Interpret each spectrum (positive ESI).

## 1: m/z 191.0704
77.039,2.1%
79.055,2.9%
91.055,3.0%
95.050,3.9%
103.055,5.0% "C8H7+ (C3H4O3 lost)"
105.935,5.0%
113.964,2.1%
114.972,2.3%
119.086,6.6% "C9H11+ (C2O3 lost)"
128.951,19.3%
131.049,20.6% "C9H7O+ (C2H4O2 lost)"
132.057,3.1%
135.081,2.5%
146.961,5.6%
149.060,2.8%
149.961,3.8%
159.044,100.0% "C10H7O2+ (CH4O lost)"
191.070,84.3% "C11H11O3+ (precursor)"
Best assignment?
Ion formula C11H11O3+; adduct and structure open. Estimated probability 1.00. tR 49 s.

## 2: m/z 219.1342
82.946,7.5%
86.097,69.7% "C5H12N+"
87.056,9.4% "C3H7N2O+"
128.108,2.7%
132.102,100.0% "C6H14NO2+ (C3H5NO2 lost)"
173.129,57.4% "C8H17N2O2+ (CH2O2 lost)"
177.970,2.1%
195.942,2.4%
201.124,7.2% "C9H17N2O3+ (H2O lost)"
219.134,20.3% "C9H19N2O4+ (precursor)"
What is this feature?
Serylleucine, C9H18N2O4, [M+H]+, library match (level 2). SMILES CC(C)CC(NC(=O)C(N)CO)C(=O)O Regioisomers cannot be ruled out by MS2. Belongs to Carboxylic acids and derivatives. tR 58 s.

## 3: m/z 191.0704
77.039,2.2% "C6H5+"
79.055,2.8% "C6H7+"
91.055,2.9% "C7H7+"
95.050,4.5% "C6H7O+ (C5H4O2 lost)"
103.055,4.5% "C8H7+ (C3H4O3 lost)"
119.086,7.9% "C9H11+ (C2O3 lost)"
131.049,21.3% "C9H7O+ (C2H4O2 lost)"
132.057,3.6%
135.081,2.5% "C9H11O+ (C2O2 lost)"
149.060,3.2% "C9H9O2+ (C2H2O lost)"
159.044,100.0% "C10H7O2+ (CH4O lost)"
191.070,81.7% "C11H11O3+ (precursor)"
Best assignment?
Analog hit: Sinapyl alcohol | COc1cc(C=CCO)cc(OC)c1O | [M+H-H2O]+ | delta -2.0157 | -H2. Ion formula C11H11O3+. The formula is firmer than the structure. tR 85 s.

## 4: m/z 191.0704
77.039,2.2% "C6H5+"
79.055,2.8% "C6H7+"
91.055,2.8% "C7H7+"
95.050,4.7% "C6H7O+ (C5H4O2 lost)"
103.055,5.3% "C8H7+ (C3H4O3 lost)"
119.086,8.1% "C9H11+ (C2O3 lost)"
131.049,20.2% "C9H7O+ (C2H4O2 lost)"
132.057,3.1%
135.081,2.3% "C9H11O+ (C2O2 lost)"
149.060,3.3% "C9H9O2+ (C2H2O lost)"
159.044,100.0% "C10H7O2+ (CH4O lost)"
191.070,83.8% "C11H11O3+ (precursor)"
Annotation?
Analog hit: Sinapyl alcohol | COc1cc(C=CCO)cc(OC)c1O | [M+H-H2O]+ | delta -2.0157 | -H2. That gives C11H11O3+. The scaffold is a hypothesis. tR 105 s.

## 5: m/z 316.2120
81.071,6.8% "C6H9+"
84.081,5.3% "C5H10N+"
102.092,100.0% "C5H12NO+"
115.039,4.7% "C5H7O3+"
123.117,24.3% "C9H15+"
128.107,2.9%
184.170,2.2%
316.212,52.5% "C16H30NO5+ (precursor)"
Annotation?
Ion C16H30NO5+, likely [M+H]+ of C16H29NO5; structure open. Likely class: Fatty Acyls. Estimated probability 0.91. tR 155 s.
Candidates for C16H29NO5 [M+H]+, with the chance of each: COC(=O)CCC(=O)OCCN1C(C)(C)CC(O)CC1(C)C (11%); CC1(C)CC(OC(=O)CCCC(=O)O)CC(C)(C)N1CCO (in silico) (3%); COC(=O)CCC(=O)OC1CC(C)(C)N(CCO)C(C)(C)C1 (in silico) (3%); not listed (83%)

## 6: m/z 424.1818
135.044,2.1%
149.060,7.2% "C9H9O2+"
177.055,23.2% "C10H9O3+"
191.070,2.7%
195.065,16.4% "C10H11O4+"
209.081,100.0% "C11H13O4+"
Which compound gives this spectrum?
Ion C17H30NO11+, likely [M+NH4]+ of C17H26O11; structure open. Likely class: Prenol lipids. Estimated probability 0.99. tR 169 s.
Candidates for C17H26O11 [M+NH4]+, with the chance of each: Ipolamiide, COC(=O)C1=COC(OC2OC(CO)C(O)C(O)C2O)C2C(C)(O)CCC12O (29%); 5,9-epi-penstemoside, COC(=O)C1=COC(OC2OC(CO)C(O)C(O)C2O)C2C(C)CC(O)C12O (6%); Shanzhiside methyl ester, COC(=O)C1=COC(OC2OC(CO)C(O)C(O)C2O)C2C1C(O)CC2(C)O (6%); not listed (59%)

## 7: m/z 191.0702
77.039,2.5%
79.055,3.1%
91.055,2.8%
95.050,4.0%
103.055,4.5% "C8H7+ (C3H4O3 lost)"
119.086,8.3% "C9H11+ (C2O3 lost)"
131.049,19.8% "C9H7O+ (C2H4O2 lost)"
132.057,3.9%
135.081,2.5%
149.059,3.2%
159.044,100.0% "C10H7O2+ (CH4O lost)"
191.070,85.0% "C11H11O3+ (precursor)"
What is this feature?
Ion formula C11H11O3+; adduct and structure open. Estimated probability 1.00. tR 192 s.

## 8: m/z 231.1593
79.055,3.7%
81.070,2.5%
91.055,2.8%
93.070,13.3% "C7H9+"
95.050,2.3%
95.086,56.2% "C7H11+"
97.065,8.4% "C6H9O+"
105.071,4.6% "C8H9+"
111.081,2.5%
123.081,20.5% "C8H11O+"
141.091,100.0% "C8H13O2+ (C4H10O2 lost)"
Identity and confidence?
Ion C12H23O4+, likely [M+H]+ of C12H22O4; structure open. Estimated probability 0.98. tR 208 s.

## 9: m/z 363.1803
90.977,16.4%
91.055,6.9% "C7H7+"
93.070,15.6% "C7H9+"
95.050,5.2% "C6H7O+"
105.070,24.4% "C8H9+"
107.050,5.2% "C7H7O+"
121.065,35.3% "C8H9O+"
123.081,4.6% "C8H11O+"
133.065,5.0% "C9H9O+"
135.081,100.0% "C9H11O+"
151.075,23.6% "C9H11O2+"
158.964,8.2%
163.075,11.7% "C10H11O2+"
181.087,5.4% "C10H13O3+"
191.071,5.7% "C11H11O3+"
327.160,5.4% "C20H23O4+ (2 H2O lost)"
345.170,14.0% "C20H25O5+ (H2O lost)"
363.181,5.4% "C20H27O6+ (precursor)"
Identity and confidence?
Ion C20H27O6+, likely [M+H]+ of C20H26O6; structure open. Estimated probability 0.82. tR 212 s.

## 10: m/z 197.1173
81.071,2.1% "C6H9+"
91.055,6.6% "C7H7+"
93.070,10.8% "C7H9+"
95.049,4.9% "C6H7O+"
105.070,8.0% "C8H9+ (C3H8O3 lost)"
107.086,41.7% "C8H11+ (C3H6O3 lost)"
109.065,4.1% "C7H9O+ (C4H8O2 lost)"
109.101,2.3% "C8H13+ (C3H4O3 lost)"
119.086,4.6% "C9H11+ (C2H6O3 lost)"
121.065,4.5% "C8H9O+ (C3H8O2 lost)"
133.101,37.2% "C10H13+ (CH2O2 + H2O lost)"
135.117,59.6% "C10H15+ (CH2O3 lost)"
137.060,2.3% "C8H9O2+ (C3H8O lost)"
137.096,3.9% "C9H13O+ (C2H4O2 lost)"
151.111,3.9% "C10H15O+ (CH2O2 lost)"
161.096,29.1% "C11H13O+ (2 H2O lost)"
179.107,100.0% "C11H15O2+ (H2O lost)"
197.117,84.8% "C11H17O3+ (precursor)"
Best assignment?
[M+H]+, C11H16O3, CC1(C)CC(O)CC2(C)OC(=O)C=C12, Loliolide [level 2]. (Benzofurans). tR 215 s.

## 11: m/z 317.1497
106.065,3.6%
122.060,2.4%
132.081,4.8% "C9H10N+"
134.060,4.6% "C8H8NO+"
135.068,2.4%
136.076,25.7% "C8H10NO+"
148.076,87.1% "C9H10NO+"
149.084,2.8%
166.086,83.6% "C9H12NO2+"
174.091,12.7% "C11H12NO+"
176.071,7.9% "C10H10NO2+"
194.081,100.0% "C10H12NO3+"
220.097,2.2%
229.134,10.3% "C14H17N2O+ (C3H4O3 lost)"
257.128,5.4% "C15H17N2O2+ (C2H4O2 lost)"
271.144,23.5% "C16H19N2O2+ (CH2O2 lost)"
289.153,3.6%
299.139,16.3% "C17H19N2O3+ (H2O lost)"
Which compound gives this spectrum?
Ion C17H21N2O4+, likely [M+H]+ of C17H20N2O4; structure open. Estimated probability 0.85. tR 229 s.
Candidates for C17H20N2O4 [M+H]+, with the chance of each: Cc1c(C=O)[nH]c(Cc2[nH]c(C=O)c(C)c2CCC(=O)O)c1C (in silico) (13%); Cc1c(C=O)[nH]c(Cc2[nH]c(C=O)c(CCC(=O)O)c2C)c1C (in silico) (3%); not listed (84%)

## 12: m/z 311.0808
92.050,15.9% "C6H6N+ (piece *c1ccc(N)cc1)"
108.045,30.2% "C6H6NO+"
110.060,1.8% "C6H8NO+"
127.050,2.2% "C5H7N2O2+"
154.061,3.1% "C6H8N3O2+ (piece *Nc1cc(OC)nc(OC)n1)"
155.069,3.9%
156.011,54.7% "C6H6NO2S+ (piece *S(=O)(=O)c1ccc(N)cc1)"
156.077,63.6% "C6H10N3O2+ (piece *Nc1cc(OC)nc(OC)n1)"
173.058,3.6%
218.023,11.1% "C6H8N3O4S+ (piece *S(=O)(=O)Nc1cc(OC)nc(OC)n1)"
230.080,3.4%
245.103,20.0% "C12H13N4O2+ (H2O2S lost)"
311.081,100.0% "C12H15N4O4S+ (precursor)"
Best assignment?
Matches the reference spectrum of Sulfadimethoxine. Formula C12H14N4O4S, ion [M+H]+, structure COc1cc(NS(=O)(=O)c2ccc(N)cc2)nc(OC)n1. Belongs to Benzenoids > Benzene and substituted derivatives. tR 243 s.

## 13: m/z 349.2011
79.055,25.7% "C6H7+"
81.070,42.5% "C6H9+"
91.055,54.8% "C7H7+"
93.070,100.0% "C7H9+"
105.070,65.8% "C8H9+"
109.065,52.3% "C7H9O+"
111.081,18.2% "C7H11O+"
117.070,25.9% "C9H9+"
119.086,32.0% "C9H11+"
121.065,28.8% "C8H9O+"
129.070,26.6% "C10H9+"
131.086,32.1% "C10H11+"
137.060,64.7% "C8H9O2+"
147.080,26.0% "C10H11O+"
157.101,21.8% "C12H13+"
161.096,53.8% "C11H13O+"
173.096,17.2% "C12H13O+"
175.112,17.2% "C12H15O+"
Which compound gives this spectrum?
Ion formula C20H29O5+; adduct and structure open. Estimated probability 1.00. tR 252 s.

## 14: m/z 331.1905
79.055,6.6% "C6H7+"
81.034,5.1% "C5H5O+"
81.070,10.1% "C6H9+"
91.055,16.1% "C7H7+"
93.070,9.1% "C7H9+"
105.070,21.6% "C8H9+"
107.050,8.5% "C7H7O+"
109.065,5.8% "C7H9O+"
117.070,6.7% "C9H9+"
131.086,9.8% "C10H11+"
133.065,19.9% "C9H9O+"
133.101,12.1% "C10H13+"
135.081,8.3% "C9H11O+"
159.080,5.6% "C11H11O+"
161.096,100.0% "C11H13O+"
175.112,5.3% "C12H15O+"
259.133,15.1% "C16H19O3+ (C4H8O lost)"
331.187,5.4% "C20H27O4+ (precursor)"
Which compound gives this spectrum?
Ion formula C20H27O4+; adduct and structure open. Estimated probability 0.98. tR 259 s.

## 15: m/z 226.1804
81.071,29.0% "C6H9+"
83.086,28.0% "C6H11+"
84.960,27.1%
95.086,24.4% "C7H11+"
97.102,17.9% "C7H13+"
107.086,19.6% "C8H11+"
114.957,29.0%
116.972,17.2%
117.980,45.7%
121.101,18.8% "C9H13+"
143.959,23.7%
143.997,24.4%
161.969,48.8%
162.007,20.6%
163.148,40.3% "C12H19+ (CH5NO2 lost)"
180.175,75.7% "C12H22N+ (CH2O2 lost)"
208.170,18.6% "C13H22NO+ (H2O lost)"
226.180,100.0% "C13H24NO2+ (precursor)"
What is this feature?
Ion formula C13H24NO2+; adduct and structure open. Estimated probability 1.00. tR 259 s.
Candidates, with the chance of each: 13-amino-13-oxotridecanoic acid, NC(=O)CCCCCCCCCCCC(=O)O as [M+H-H2O]+ (in silico) (9%); azacyclotetradecane-2,14-dione, O=C1CCCCCCCCCCCC(=O)N1 as [M+H]+ (5%); not listed (86%)

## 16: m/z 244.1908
81.070,9.5% "C6H9+"
83.086,7.6% "C6H11+"
93.070,4.1% "C7H9+"
95.086,8.4% "C7H11+"
97.102,4.0%
107.086,6.5% "C8H11+"
110.097,2.1%
111.081,2.8%
121.101,5.5% "C9H13+"
124.112,3.9%
138.127,2.0%
163.148,15.6% "C12H19+ (CH7NO3 lost)"
173.132,5.3% "C13H17+ (H9NO3 lost)"
180.175,30.4% "C12H22N+ (CH2O2 + H2O lost)"
181.159,5.8% "C12H21O+ (CH5NO2 lost)"
198.185,5.1% "C12H24NO+ (CH2O2 lost)"
208.170,12.4% "C13H22NO+ (2 H2O lost)"
226.180,100.0% "C13H24NO2+ (H2O lost)"
What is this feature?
Ion C13H26NO3+, likely [M+H]+ of C13H25NO3; structure open. Likely class: Fatty Acyls. Estimated probability 0.99. tR 260 s.
Candidates for C13H25NO3 [M+H]+, with the chance of each: 13-amino-13-oxotridecanoic acid, NC(=O)CCCCCCCCCCCC(=O)O (in silico) (21%); not listed (79%)

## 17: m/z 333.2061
79.055,25.1% "C6H7+"
81.071,44.0% "C6H9+"
85.029,26.3% "C4H5O2+"
91.055,18.7% "C7H7+"
95.086,56.1% "C7H11+"
109.065,16.2% "C7H9O+"
117.070,17.3% "C9H9+"
123.080,25.9% "C8H11O+"
131.086,20.0% "C10H11+"
137.059,28.0% "C8H9O2+"
141.091,100.0% "C8H13O2+"
145.101,16.3% "C11H13+"
163.112,80.8% "C11H15O+"
215.106,13.8% "C14H15O2+"
233.118,19.6% "C14H17O3+"
297.185,21.7% "C20H25O2+ (2 H2O lost)"
315.196,19.6% "C20H27O3+ (H2O lost)"
333.205,35.1% "C20H29O4+ (precursor)"
Identity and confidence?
Ion formula C20H29O4+; adduct and structure open. Estimated probability 0.99. tR 268 s.

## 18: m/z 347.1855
79.055,24.1% "C6H7+"
81.070,35.2% "C6H9+"
91.055,23.9% "C7H7+"
93.070,13.9% "C7H9+"
95.050,13.8% "C6H7O+"
105.070,10.4% "C8H9+"
109.065,100.0% "C7H9O+"
117.070,52.2% "C9H9+"
119.086,11.9% "C9H11+"
129.070,17.8% "C10H9+"
137.060,89.7% "C8H9O2+"
145.065,25.4% "C10H9O+"
157.102,11.5% "C12H13+"
159.080,13.3% "C11H11O+"
173.096,24.5% "C12H13O+"
175.112,42.1% "C12H15O+"
177.091,45.1% "C11H13O2+"
347.183,11.9% "C20H27O5+ (precursor)"
Best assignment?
Ion formula C20H27O5+; adduct and structure open. Estimated probability 0.99. tR 269 s.

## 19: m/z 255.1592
95.086,5.4% "C7H11+"
107.086,2.5%
109.102,16.7% "C8H13+"
111.081,3.3%
123.117,2.3%
125.096,4.2% "C8H13O+"
135.081,3.6%
137.096,6.1% "C9H13O+"
139.075,11.6% "C8H11O2+"
149.133,12.6% "C11H17+"
151.148,11.0% "C11H19+"
153.091,2.6%
167.143,9.5% "C11H19O+ (C3H4O3 lost)"
175.148,2.2%
191.143,3.9%
193.159,4.0% "C13H21O+ (CH2O3 lost)"
195.138,100.0% "C12H19O2+ (C2H4O2 lost)"
255.159,8.6% "C14H23O4+ (precursor)"
Identity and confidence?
Ion formula C14H23O4+; adduct and structure open. Estimated probability 0.99. tR 289 s.

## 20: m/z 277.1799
81.071,14.7% "C6H9+"
95.086,3.7%
107.086,3.9%
109.065,7.3% "C7H9O+"
111.044,11.5% "C6H7O2+"
121.102,2.9%
125.060,3.2%
133.101,2.9%
135.117,4.0% "C10H15+"
137.060,100.0% "C8H9O2+"
147.117,4.4% "C11H15+"
161.096,5.9% "C11H13O+"
175.112,4.8% "C12H15O+"
203.180,5.0% "C15H23+ (C2H2O3 lost)"
212.946,3.8%
231.175,5.4% "C16H23O+ (CH2O2 lost)"
249.185,2.9%
277.179,7.8% "C17H25O3+ (precursor)"
Annotation?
Ion formula C17H25O3+; adduct and structure open. Estimated probability 1.00. tR 292 s.

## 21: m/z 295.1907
81.071,9.0% "C6H9+"
90.977,5.8%
95.086,3.2%
109.065,4.0%
111.044,12.9% "C6H7O2+"
135.117,4.7% "C10H15+"
137.060,100.0% "C8H9O2+"
147.117,5.5% "C11H15+"
149.096,3.6%
161.096,6.0% "C11H13O+"
163.112,3.2%
175.112,5.6% "C12H15O+"
203.180,8.4% "C15H23+ (C2H4O4 lost)"
213.164,4.1% "C16H21+ (CH6O4 lost)"
231.174,11.1% "C16H23O+ (CH2O2 + H2O lost)"
249.185,10.7% "C16H25O2+ (CH2O2 lost)"
277.180,39.3% "C17H25O3+ (H2O lost)"
295.191,8.9% "C17H27O4+ (precursor)"
Identity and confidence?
Ion C17H27O4+, likely [M+H]+ of C17H26O4; structure open. Estimated probability 0.85. tR 293 s.

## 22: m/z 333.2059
79.055,33.7% "C6H7+"
81.070,94.0% "C6H9+"
91.055,41.0% "C7H7+"
93.070,41.9% "C7H9+"
95.050,55.8% "C6H7O+"
105.070,35.7% "C8H9+"
109.065,100.0% "C7H9O+"
119.086,31.1% "C9H11+"
125.060,77.9% "C7H9O2+"
131.086,42.3% "C10H11+"
143.086,30.8% "C11H11+"
145.101,32.3% "C11H13+"
157.101,28.9% "C12H13+"
175.112,33.4% "C12H15O+"
205.122,41.4% "C13H17O2+"
235.133,55.0% "C14H19O3+ (C6H10O lost)"
315.196,56.3% "C20H27O3+ (H2O lost)"
333.205,45.7% "C20H29O4+ (precursor)"
Identity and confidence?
Ion formula C20H29O4+; adduct and structure open. Estimated probability 1.00. tR 296 s.
Candidates for C20H28O4 [M+H]+, with the chance of each: PGB3 (LMFA03010141), CCC=CCC(O)C=CC1=C(CC=CCCCC(=O)O)C(=O)CC1 (26%); Delta(12)-prostaglandin J3, CCC=CCC(O)CC=C1C(=O)C=CC1CC=CCCCC(=O)O (3%); not listed (71%)

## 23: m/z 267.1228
81.034,5.1% "C5H5O+"
83.050,12.6% "C5H7O+"
85.029,13.7% "C4H5O2+"
91.039,5.4% "C3H7O3+"
91.055,4.0%
93.070,36.4% "C7H9+"
95.050,4.5% "C6H7O+"
99.045,3.3%
105.070,11.3% "C8H9+"
111.044,12.6% "C6H7O2+"
121.065,100.0% "C8H9O+"
129.055,7.7% "C6H9O3+"
147.065,10.8% "C6H11O4+"
174.901,3.5%
192.911,4.1%
202.895,13.2%
220.906,22.5%
267.120,6.1%
What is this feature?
Ion formula C14H19O5+; adduct and structure open. Estimated probability 1.00. tR 296 s.
Candidates for C14H20O6 [M+H-H2O]+, with the chance of each: Cc1ccc(C2OC(CO)C(O)C(C(O)CO)O2)cc1 (6%); Cc1ccc(C2OCC(O)C(C(O)C(O)CO)O2)cc1 (6%); not listed (88%)

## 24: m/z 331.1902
79.055,17.4% "C6H7+"
81.071,21.5% "C6H9+"
91.055,40.1% "C7H7+"
93.070,100.0% "C7H9+"
95.050,15.1% "C6H7O+"
95.086,12.4% "C7H11+"
105.070,13.0% "C8H9+"
109.065,17.0% "C7H9O+"
111.081,15.8% "C7H11O+"
117.070,20.0% "C9H9+"
121.065,59.2% "C8H9O+"
129.070,19.1% "C10H9+"
131.086,24.8% "C10H11+"
137.060,37.3% "C8H9O2+"
157.101,20.4% "C12H13+"
159.080,23.7% "C11H11O+"
313.179,13.1%
331.188,37.4% "C20H27O4+ (precursor)"
Which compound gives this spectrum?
Ion formula C20H27O4+; adduct and structure open. Estimated probability 1.00. tR 297 s.

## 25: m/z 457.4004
83.086,1.2%
88.076,2.9% "C4H10NO+"
95.086,1.5%
112.076,5.1% "C6H10NO+"
116.071,42.6% "C5H10NO2+"
121.101,1.1%
135.117,1.1%
158.081,17.7% "C7H12NO3+"
175.147,1.0%
184.889,2.5%
234.029,1.0%
252.877,1.4%
282.280,2.1% "C18H36NO+"
310.219,1.7%
380.316,10.1% "C23H42NO3+ (C3H11NO lost)"
398.327,21.7% "C23H44NO4+ (C3H9N lost)"
448.441,1.1%
457.400,100.0% "C26H53N2O4+ (precursor)"
Best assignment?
Ion formula C26H53N2O4+; adduct and structure open. Estimated probability 0.99. tR 298 s.

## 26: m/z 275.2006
93.070,70.9% "C7H9+"
95.086,69.0% "C7H11+"
105.070,26.5% "C8H9+"
107.086,41.2% "C8H11+"
109.065,27.0% "C7H9O+"
119.086,50.5% "C9H11+"
121.101,70.6% "C9H13+"
131.086,42.2% "C10H11+"
133.101,39.6% "C10H13+"
135.080,80.4% "C9H11O+"
137.096,70.4% "C9H13O+"
145.101,42.5% "C11H13+"
157.101,54.5% "C12H13+"
159.117,51.0% "C12H15+"
173.133,100.0% "C13H17+"
199.148,39.8% "C15H19+ (C3H8O2 lost)"
257.189,32.9%
275.201,47.5% "C18H27O2+ (precursor)"
What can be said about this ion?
Ion formula C18H27O2+; adduct and structure open. Likely class: Prenol lipids. Estimated probability 1.00. tR 305 s.

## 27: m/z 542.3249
86.097,24.6% "C5H12N+"
104.107,85.1% "C5H14NO+"
125.000,7.1% "C2H6O4P+"
184.073,100.0% "C5H15NO4P+"
524.313,6.3%
542.324,14.2% "C28H49NO7P+ (precursor)"
What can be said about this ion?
LPC 20:5, C28H48NO7P, [M+H]+; lysophosphatidylcholine by its class-specific fragments. tR 314 s.

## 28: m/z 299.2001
91.055,14.2% "C7H7+"
93.071,11.4% "C7H9+"
117.071,10.2% "C9H9+"
129.071,11.1% "C10H9+"
131.086,11.0% "C10H11+"
143.086,11.9% "C11H11+"
155.086,11.6% "C12H11+"
159.081,17.5% "C11H11O+"
161.097,13.8% "C11H13O+"
169.102,15.3% "C13H13+"
183.118,13.6% "C14H15+"
184.890,14.5%
197.133,11.7% "C15H17+"
239.181,11.2% "C18H23+ (C2H4O2 lost)"
258.279,17.7%
263.181,13.0% "C20H23+ (2 H2O lost)"
281.190,27.1% "C20H25O+ (H2O lost)"
299.201,100.0% "C20H27O2+ (precursor)"
Best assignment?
Ion formula C20H27O2+; adduct and structure open. Estimated probability 1.00. tR 320 s.

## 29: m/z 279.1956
81.071,36.0% "C6H9+"
93.070,25.8% "C7H9+"
95.086,44.1% "C7H11+"
107.086,35.2% "C8H11+"
109.102,30.0% "C8H13+"
111.044,67.0% "C6H7O2+"
121.102,31.5% "C9H13+"
125.060,71.2% "C7H9O2+"
135.117,27.8% "C10H15+"
149.133,28.3% "C11H17+"
159.117,26.6% "C12H15+"
163.112,27.4% "C11H15O+"
177.128,30.4% "C12H17O+"
181.122,27.8% "C11H17O2+ (C6H10O lost)"
195.138,32.7% "C12H19O2+ (C5H8O lost)"
233.190,71.6% "C16H25O+ (CH2O2 lost)"
251.201,100.0% "C16H27O2+ (CO lost)"
279.196,37.3% "C17H27O3+ (precursor)"
What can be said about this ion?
Ion formula C17H27O3+; adduct and structure open. Estimated probability 0.96. tR 323 s.

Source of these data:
Source: Stachytarpheta cayennensis
MS platform: Q Exactive
Preparation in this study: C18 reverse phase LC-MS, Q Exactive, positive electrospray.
Sample: latitude and longitude as deposited: 21.64 N, 158.07 W; material: plant; method: C18 reverse phase, positive mode, Q Exactive; extract: methanol-water (4:1)
Dataset: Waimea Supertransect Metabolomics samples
